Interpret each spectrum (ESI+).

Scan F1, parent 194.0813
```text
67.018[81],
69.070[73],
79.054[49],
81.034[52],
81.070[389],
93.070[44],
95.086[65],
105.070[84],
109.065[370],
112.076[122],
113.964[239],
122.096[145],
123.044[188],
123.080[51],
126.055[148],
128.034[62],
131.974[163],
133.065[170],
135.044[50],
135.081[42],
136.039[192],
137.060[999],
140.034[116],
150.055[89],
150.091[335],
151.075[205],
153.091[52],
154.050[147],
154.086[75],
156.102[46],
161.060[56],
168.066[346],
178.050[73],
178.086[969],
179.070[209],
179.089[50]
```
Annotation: The ion is C10H12NO3+. Estimated probability 0.96. Retention time: 117 s.
Peaks: 178.050 = C9H8NO3+ (loss of CH4); 168.066 = C8H10NO3+ (loss of C2H2); 154.050 = C7H8NO3+ (loss of C3H4); 151.075 = C9H11O2+ (loss of HNCO); 150.091 = C9H12NO+ (loss of CO2); 150.055 = C8H8NO2+ (loss of C2H4O); 140.034 = C6H6NO3+ (loss of C4H6); 137.060 = C8H9O2+ (loss of C2H3NO); 136.039 = C7H6NO2+ (loss of C3H6O); 135.081 = C9H11O+ (loss of CHNO2); 135.044 = C8H7O2+ (loss of C2H5NO); 133.065 = C9H9O+ (loss of CH3NO2); 128.034 = C5H6NO3+ (loss of C5H6); 126.055 = C6H8NO2+ (loss of C4H4O); 123.080 = C8H11O+ (loss of C2HNO2); 123.044 = C7H7O2+ (loss of C3H5NO); 122.096 = C8H12N+ (loss of C2O3); 112.076 = C6H10NO+ (loss of C4H2O2); 109.065 = C7H9O+ (loss of C3H3NO2); 105.070 = C8H9+ (loss of C2H3NO3); 95.086 = C7H11+ (loss of C3HNO3); 93.070 = C7H9+; 81.070 = C6H9+; 81.034 = C5H5O+; 79.054 = C6H7+; 69.070 = C5H9+; 67.018 = C4H3O+

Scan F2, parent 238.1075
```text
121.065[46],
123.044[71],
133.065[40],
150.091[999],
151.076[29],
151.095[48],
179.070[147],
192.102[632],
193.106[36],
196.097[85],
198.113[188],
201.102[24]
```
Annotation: Likely formula C12H15NO4 ([M+H]+, ion C12H16NO4+). Class: Carboxylic acids and derivatives. Estimated probability 0.98. Retention time: 117 s.
Peaks: 196.097 = C10H14NO3+ (loss of C2H2O); 192.102 = C11H14NO2+ (loss of CH2O2); 179.070 = C10H11O3+ (loss of C2H5NO); 150.091 = C9H12NO+ (loss of C3H4O3); 123.044 = C7H7O2+; 121.065 = C8H9O+

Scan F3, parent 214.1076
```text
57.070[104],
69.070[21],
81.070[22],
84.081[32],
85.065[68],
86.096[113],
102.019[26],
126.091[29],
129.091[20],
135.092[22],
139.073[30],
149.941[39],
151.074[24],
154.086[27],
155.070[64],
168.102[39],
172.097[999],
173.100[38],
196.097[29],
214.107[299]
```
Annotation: Likely formula C10H15NO4 ([M+H]+, ion C10H16NO4+). Estimated probability 0.79. Retention time: 118 s.
Peaks: 214.107 = C10H16NO4+ precursor; 172.097 = C8H14NO3+ (loss of C2H2O); 155.070 = C8H11O3+ (loss of C2H5NO); 86.096 = C5H12N+; 85.065 = C5H9O+; 57.070 = C4H9+

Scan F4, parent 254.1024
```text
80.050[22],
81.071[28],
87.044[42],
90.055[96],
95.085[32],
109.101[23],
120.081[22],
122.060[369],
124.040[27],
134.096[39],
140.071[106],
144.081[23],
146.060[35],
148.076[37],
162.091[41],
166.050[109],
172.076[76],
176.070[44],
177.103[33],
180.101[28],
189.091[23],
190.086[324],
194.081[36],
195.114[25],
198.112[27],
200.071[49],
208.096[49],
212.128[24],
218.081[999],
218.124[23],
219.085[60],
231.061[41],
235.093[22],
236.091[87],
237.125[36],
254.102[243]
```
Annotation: The ion is C12H16NO5+. Estimated probability 0.99. Retention time: 118 s.
Peaks: 254.102 = C12H16NO5+ precursor; 218.081 = C12H12NO3+ (loss of 2 H2O); 200.071 = C12H10NO2+ (loss of 3 H2O); 190.086 = C11H12NO2+ (loss of CH2O2 + H2O); 176.070 = C10H10NO2+ (loss of C2H6O3); 172.076 = C11H10NO+ (loss of CH6O4); 166.050 = C8H8NO3+ (loss of C4H8O2); 162.091 = C10H12NO+ (loss of C2H4O4); 140.071 = C7H10NO2+; 122.060 = C7H8NO+; 90.055 = C3H8NO2+; 87.044 = C4H7O2+

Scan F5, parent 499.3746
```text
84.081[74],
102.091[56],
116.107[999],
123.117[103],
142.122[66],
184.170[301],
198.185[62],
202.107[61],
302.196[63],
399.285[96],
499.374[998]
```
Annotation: Likely formula C27H50N2O6 ([M+H]+, ion C27H51N2O6+). Estimated probability 0.94. Retention time: 118 s.
Peaks: 499.374 = C27H51N2O6+ precursor; 399.285 = C21H39N2O5+; 302.196 = C15H28NO5+; 202.107 = C9H16NO4+; 198.185 = C12H24NO+; 184.170 = C11H22NO+; 142.122 = C8H16NO+; 123.117 = C9H15+; 116.107 = C6H14NO+; 102.091 = C5H12NO+; 84.081 = C5H10N+

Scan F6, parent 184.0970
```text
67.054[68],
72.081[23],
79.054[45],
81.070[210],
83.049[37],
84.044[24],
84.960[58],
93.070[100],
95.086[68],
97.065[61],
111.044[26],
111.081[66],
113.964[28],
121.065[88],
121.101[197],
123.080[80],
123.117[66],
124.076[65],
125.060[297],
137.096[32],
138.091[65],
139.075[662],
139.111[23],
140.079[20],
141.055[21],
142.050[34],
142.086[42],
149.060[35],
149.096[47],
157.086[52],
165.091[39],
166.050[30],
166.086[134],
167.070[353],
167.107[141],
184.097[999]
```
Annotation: The ion is C9H14NO3+. Estimated probability 1.00. Retention time: 120 s.
Peaks: 184.097 = C9H14NO3+ precursor; 167.070 = C9H11O3+ (loss of NH3); 166.086 = C9H12NO2+ (loss of H2O); 157.086 = C8H13O3+ (loss of HCN); 149.060 = C9H9O2+ (loss of H2O + NH3); 142.086 = C7H12NO2+ (loss of C2H2O); 142.050 = C6H8NO3+ (loss of C3H6); 139.075 = C8H11O2+ (loss of CH3NO); 138.091 = C8H12NO+ (loss of CH2O2); 125.060 = C7H9O2+ (loss of C2H5NO); 124.076 = C7H10NO+ (loss of C2H4O2); 123.080 = C8H11O+ (loss of CH3NO2); 121.065 = C8H9O+ (loss of CH5NO2); 111.081 = C7H11O+ (loss of C2H3NO2); 97.065 = C6H9O+ (loss of C3H5NO2); 95.086 = C7H11+ (loss of C2H3NO3); 93.070 = C7H9+ (loss of C2H5NO3); 83.049 = C5H7O+; 81.070 = C6H9+; 79.054 = C6H7+; 67.054 = C5H7+

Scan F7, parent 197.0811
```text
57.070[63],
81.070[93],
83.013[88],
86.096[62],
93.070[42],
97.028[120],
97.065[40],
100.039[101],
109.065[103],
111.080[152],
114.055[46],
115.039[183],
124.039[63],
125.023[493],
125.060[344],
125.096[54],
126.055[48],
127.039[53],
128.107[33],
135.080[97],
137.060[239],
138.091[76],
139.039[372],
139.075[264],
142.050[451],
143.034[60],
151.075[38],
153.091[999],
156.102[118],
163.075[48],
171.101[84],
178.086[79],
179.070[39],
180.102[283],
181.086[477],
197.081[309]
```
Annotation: The ion is C10H13O4+. Estimated probability 0.99. Retention time: 120 s.
Peaks: 197.081 = C10H13O4+ precursor; 153.091 = C9H13O2+ (loss of CO2); 143.034 = C6H7O4+ (loss of C4H6); 139.075 = C8H11O2+ (loss of C2H2O2); 139.039 = C7H7O3+ (loss of C3H6O); 137.060 = C8H9O2+ (loss of C2H4O2); 135.080 = C9H11O+ (loss of CH2O3); 127.039 = C6H7O3+ (loss of C4H6O); 125.096 = C8H13O+ (loss of C2O3); 125.060 = C7H9O2+ (loss of C3H4O2); 125.023 = C6H5O3+ (loss of C4H8O); 115.039 = C5H7O3+ (loss of C5H6O); 111.080 = C7H11O+ (loss of C3H2O3); 109.065 = C7H9O+ (loss of C3H4O3); 97.065 = C6H9O+; 97.028 = C5H5O2+; 93.070 = C7H9+; 83.013 = C4H3O2+; 81.070 = C6H9+; 57.070 = C4H9+

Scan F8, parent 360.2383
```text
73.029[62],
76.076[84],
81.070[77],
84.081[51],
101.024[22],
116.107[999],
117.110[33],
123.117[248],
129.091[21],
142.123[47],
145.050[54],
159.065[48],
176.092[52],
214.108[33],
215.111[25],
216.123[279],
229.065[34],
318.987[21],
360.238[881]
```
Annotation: Likely formula C18H33NO6 ([M+H]+, ion C18H34NO6+). Estimated probability 0.95. Retention time: 121 s.
Peaks: 360.238 = C18H34NO6+ precursor; 216.123 = C10H18NO4+; 176.092 = C7H14NO4+; 159.065 = C7H11O4+; 145.050 = C6H9O4+; 142.123 = C8H16NO+; 123.117 = C9H15+; 116.107 = C6H14NO+; 84.081 = C5H10N+; 81.070 = C6H9+; 76.076 = C3H10NO+; 73.029 = C3H5O2+

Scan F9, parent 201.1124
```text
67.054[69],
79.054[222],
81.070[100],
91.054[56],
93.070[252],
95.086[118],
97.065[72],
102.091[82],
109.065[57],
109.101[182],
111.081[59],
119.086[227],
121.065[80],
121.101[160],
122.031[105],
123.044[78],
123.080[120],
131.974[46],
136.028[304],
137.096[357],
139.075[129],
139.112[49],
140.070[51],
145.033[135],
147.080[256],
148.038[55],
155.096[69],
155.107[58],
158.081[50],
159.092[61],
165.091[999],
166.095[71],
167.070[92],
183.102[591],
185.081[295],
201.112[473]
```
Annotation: The ion is C10H17O4+. Estimated probability 1.00. Retention time: 125 s.
Peaks: 201.112 = C10H17O4+ precursor; 185.081 = C9H13O4+ (loss of CH4); 183.102 = C10H15O3+ (loss of H2O); 167.070 = C9H11O3+ (loss of CH6O); 165.091 = C10H13O2+ (loss of 2 H2O); 155.107 = C9H15O2+ (loss of CH2O2); 147.080 = C10H11O+ (loss of 3 H2O); 139.112 = C9H15O+ (loss of CH2O3); 139.075 = C8H11O2+ (loss of C2H6O2); 137.096 = C9H13O+ (loss of CH2O2 + H2O); 123.080 = C8H11O+ (loss of C2H6O3); 123.044 = C7H7O2+ (loss of C3H10O2); 121.065 = C8H9O+ (loss of C2H8O3); 119.086 = C9H11+ (loss of CH6O4); 111.081 = C7H11O+ (loss of C3H6O3); 109.101 = C8H13+ (loss of C2H4O4); 109.065 = C7H9O+ (loss of C3H8O3); 97.065 = C6H9O+; 95.086 = C7H11+; 93.070 = C7H9+; 91.054 = C7H7+; 81.070 = C6H9+; 79.054 = C6H7+; 67.054 = C5H7+

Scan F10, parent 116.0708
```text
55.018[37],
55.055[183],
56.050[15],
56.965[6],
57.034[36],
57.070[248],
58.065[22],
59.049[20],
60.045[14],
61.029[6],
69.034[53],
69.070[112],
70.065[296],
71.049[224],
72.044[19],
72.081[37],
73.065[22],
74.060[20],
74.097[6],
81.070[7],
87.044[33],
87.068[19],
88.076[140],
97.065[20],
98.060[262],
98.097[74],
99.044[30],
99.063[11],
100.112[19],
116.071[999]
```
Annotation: The ion is C5H10NO2+. Estimated probability 1.00. Retention time: 127 s.
Peaks: 116.071 = C5H10NO2+ precursor; 99.044 = C5H7O2+ (loss of NH3); 98.060 = C5H8NO+ (loss of H2O); 88.076 = C4H10NO+ (loss of CO); 87.044 = C4H7O2+ (loss of CH3N); 74.060 = C3H8NO+ (loss of C2H2O); 73.065 = C4H9O+ (loss of HNCO); 72.081 = C4H10N+ (loss of CO2); 72.044 = C3H6NO+ (loss of C2H4O); 71.049 = C4H7O+ (loss of CH3NO); 70.065 = C4H8N+ (loss of CH2O2); 69.034 = C4H5O+ (loss of CH5NO); 60.045 = C2H6NO+ (loss of C3H4O); 59.049 = C3H7O+ (loss of C2H3NO); 58.065 = C3H8N+ (loss of C2H2O2); 57.070 = C4H9+ (loss of CHNO2); 57.034 = C3H5O+ (loss of C2H5NO); 56.050 = C3H6N+ (loss of C2H4O2); 55.055 = C4H7+ (loss of CH3NO2); 55.018 = C3H3O+ (loss of C2H7NO)

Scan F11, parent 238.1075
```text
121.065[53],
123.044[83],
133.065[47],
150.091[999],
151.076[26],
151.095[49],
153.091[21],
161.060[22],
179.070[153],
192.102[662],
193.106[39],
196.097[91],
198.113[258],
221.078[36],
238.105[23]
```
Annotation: Likely formula C12H15NO4 ([M+H]+, ion C12H16NO4+). Class: Carboxylic acids and derivatives. Estimated probability 0.98. Retention time: 128 s.
Peaks: 238.105 = C12H16NO4+ precursor; 196.097 = C10H14NO3+ (loss of C2H2O); 192.102 = C11H14NO2+ (loss of CH2O2); 179.070 = C10H11O3+ (loss of C2H5NO); 150.091 = C9H12NO+ (loss of C3H4O3); 133.065 = C9H9O+; 123.044 = C7H7O2+; 121.065 = C8H9O+

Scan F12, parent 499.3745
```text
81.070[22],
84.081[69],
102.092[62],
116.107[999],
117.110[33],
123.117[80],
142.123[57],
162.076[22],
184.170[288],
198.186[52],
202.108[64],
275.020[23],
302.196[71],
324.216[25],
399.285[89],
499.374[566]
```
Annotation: Likely formula C27H50N2O6 ([M+H]+, ion C27H51N2O6+). Estimated probability 0.94. Retention time: 129 s.
Peaks: 499.374 = C27H51N2O6+ precursor; 399.285 = C21H39N2O5+; 302.196 = C15H28NO5+; 202.108 = C9H16NO4+; 198.186 = C12H24NO+; 184.170 = C11H22NO+; 142.123 = C8H16NO+; 123.117 = C9H15+; 116.107 = C6H14NO+; 102.092 = C5H12NO+; 84.081 = C5H10N+

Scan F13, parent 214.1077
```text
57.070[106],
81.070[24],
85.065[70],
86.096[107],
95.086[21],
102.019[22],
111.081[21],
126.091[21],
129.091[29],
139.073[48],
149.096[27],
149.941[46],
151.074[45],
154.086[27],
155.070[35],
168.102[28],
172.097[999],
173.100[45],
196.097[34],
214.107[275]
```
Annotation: The ion is C10H16NO4+. Estimated probability 1.00. Retention time: 129 s.
Peaks: 214.107 = C10H16NO4+ precursor; 172.097 = C8H14NO3+ (loss of C2H2O); 86.096 = C5H12N+; 85.065 = C5H9O+; 57.070 = C4H9+

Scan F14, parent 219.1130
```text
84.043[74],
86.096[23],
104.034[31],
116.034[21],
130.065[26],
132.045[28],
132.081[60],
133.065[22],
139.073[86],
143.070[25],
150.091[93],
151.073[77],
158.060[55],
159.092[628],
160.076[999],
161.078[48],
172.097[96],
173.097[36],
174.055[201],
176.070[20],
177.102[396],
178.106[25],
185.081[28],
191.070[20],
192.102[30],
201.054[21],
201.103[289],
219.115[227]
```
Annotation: Likely formula C12H14N2O2 ([M+H]+, ion C12H15N2O2+). Class: Indoles and derivatives. Estimated probability 0.83. Retention time: 130 s.
Peaks: 219.115 = C12H15N2O2+ precursor; 201.103 = C12H13N2O+ (loss of H2O); 177.102 = C10H13N2O+ (loss of C2H2O); 174.055 = C10H8NO2+ (loss of C2H7N); 160.076 = C10H10NO+ (loss of C2H5NO); 159.092 = C10H11N2+ (loss of C2H4O2); 158.060 = C10H8NO+ (loss of C2H7NO); 150.091 = C9H12NO+ (loss of C3H3NO); 132.081 = C9H10N+ (loss of C3H5NO2); 84.043 = C4H6NO+

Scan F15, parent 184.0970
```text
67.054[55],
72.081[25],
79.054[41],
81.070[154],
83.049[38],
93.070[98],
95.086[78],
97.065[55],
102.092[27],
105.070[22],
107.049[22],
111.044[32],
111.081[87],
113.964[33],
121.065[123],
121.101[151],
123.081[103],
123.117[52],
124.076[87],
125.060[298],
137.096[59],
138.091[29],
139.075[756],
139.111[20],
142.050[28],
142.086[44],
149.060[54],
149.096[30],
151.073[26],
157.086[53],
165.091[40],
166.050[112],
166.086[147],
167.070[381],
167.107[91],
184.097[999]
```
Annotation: Likely formula C9H13NO3 ([M+H]+, ion C9H14NO3+). Estimated probability 0.92. Retention time: 130 s.
Structure candidates for C9H13NO3 [M+H]+, most likely first: 3-Aipta, CC(=O)C1=C(O)C(C(C)C)NC1=O: 0.20; other: 0.80
Peaks: 184.097 = C9H14NO3+ precursor; 167.070 = C9H11O3+ (loss of NH3); 166.086 = C9H12NO2+ (loss of H2O); 157.086 = C8H13O3+ (loss of HCN); 149.060 = C9H9O2+ (loss of H2O + NH3); 142.086 = C7H12NO2+ (loss of C2H2O); 139.075 = C8H11O2+ (loss of CH3NO); 125.060 = C7H9O2+ (loss of C2H5NO); 124.076 = C7H10NO+ (loss of C2H4O2); 123.081 = C8H11O+ (loss of CH3NO2); 121.065 = C8H9O+ (loss of CH5NO2); 111.081 = C7H11O+ (loss of C2H3NO2); 111.044 = C6H7O2+ (loss of C3H7NO); 97.065 = C6H9O+ (loss of C3H5NO2); 95.086 = C7H11+ (loss of C2H3NO3); 93.070 = C7H9+ (loss of C2H5NO3); 83.049 = C5H7O+; 81.070 = C6H9+; 79.054 = C6H7+; 67.054 = C5H7+

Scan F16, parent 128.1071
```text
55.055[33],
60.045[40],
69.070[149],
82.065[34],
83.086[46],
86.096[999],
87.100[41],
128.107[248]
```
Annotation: The ion is C7H14NO+. Estimated probability 1.00. Retention time: 132 s.
Structure candidates, most likely first: 3-Amino-5-methylhexanoic acid, CC(C)CC(N)CC(=O)O as [M+H-H2O]+: 0.24; 4-butylazetidin-2-one, CCCCC1CC(=O)N1 as [M+H]+: 0.05; 3-Amino-4-methylhexanoic acid, CCC(C)C(N)CC(=O)O as [M+H-H2O]+: 0.04; 4-(2-methylpropyl)azetidin-2-one, CC(C)CC1CC(=O)N1 as [M+H]+: 0.03; other: 0.64
Peaks: 128.107 = C7H14NO+ precursor; 86.096 = C5H12N+ (loss of C2H2O); 83.086 = C6H11+ (loss of CH3NO); 69.070 = C5H9+ (loss of C2H5NO); 60.045 = C2H6NO+ (loss of C5H8)

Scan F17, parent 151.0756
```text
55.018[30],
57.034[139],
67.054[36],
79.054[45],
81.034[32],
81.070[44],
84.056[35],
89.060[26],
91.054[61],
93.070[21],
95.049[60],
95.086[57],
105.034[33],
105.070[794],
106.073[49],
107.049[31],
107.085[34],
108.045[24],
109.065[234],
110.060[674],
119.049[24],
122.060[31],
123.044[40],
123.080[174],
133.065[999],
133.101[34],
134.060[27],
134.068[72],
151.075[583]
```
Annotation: The ion is C9H11O2+. Estimated probability 1.00. Retention time: 133 s.
Peaks: 151.075 = C9H11O2+ precursor; 133.065 = C9H9O+ (loss of H2O); 123.080 = C8H11O+ (loss of CO); 123.044 = C7H7O2+ (loss of C2H4); 109.065 = C7H9O+ (loss of C2H2O); 105.070 = C8H9+ (loss of CH2O2); 95.086 = C7H11+ (loss of C2O2); 95.049 = C6H7O+ (loss of C3H4O); 91.054 = C7H7+ (loss of C2H4O2); 81.070 = C6H9+ (loss of C3H2O2); 79.054 = C6H7+ (loss of C3H4O2); 57.034 = C3H5O+ (loss of C6H6O)

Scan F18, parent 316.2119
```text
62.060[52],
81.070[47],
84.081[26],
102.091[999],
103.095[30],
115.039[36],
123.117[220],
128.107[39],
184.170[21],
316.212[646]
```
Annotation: Likely formula C16H29NO5 ([M+H]+, ion C16H30NO5+). Class: Fatty Acyls. Estimated probability 0.92. Retention time: 135 s.
Structure candidates for C16H29NO5 [M+H]+, most likely first: COC(=O)CCC(=O)OCCN1C(C)(C)CC(O)CC1(C)C: 0.11; CC1(C)CC(OC(=O)CCCC(=O)O)CC(C)(C)N1CCO (in silico): 0.03; COC(=O)CCC(=O)OC1CC(C)(C)N(CCO)C(C)(C)C1 (in silico): 0.03; other: 0.83
Peaks: 316.212 = C16H30NO5+ precursor; 123.117 = C9H15+; 102.091 = C5H12NO+; 81.070 = C6H9+; 62.060 = C2H8NO+

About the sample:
Sample origin: Alternaria
MS platform: Q Exactive
Study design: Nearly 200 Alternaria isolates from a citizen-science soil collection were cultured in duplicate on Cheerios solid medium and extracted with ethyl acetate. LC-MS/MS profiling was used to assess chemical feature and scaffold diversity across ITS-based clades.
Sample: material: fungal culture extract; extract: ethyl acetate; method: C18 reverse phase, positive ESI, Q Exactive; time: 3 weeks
Study: Chemical and Genetic Fungal Diversity
MassIVE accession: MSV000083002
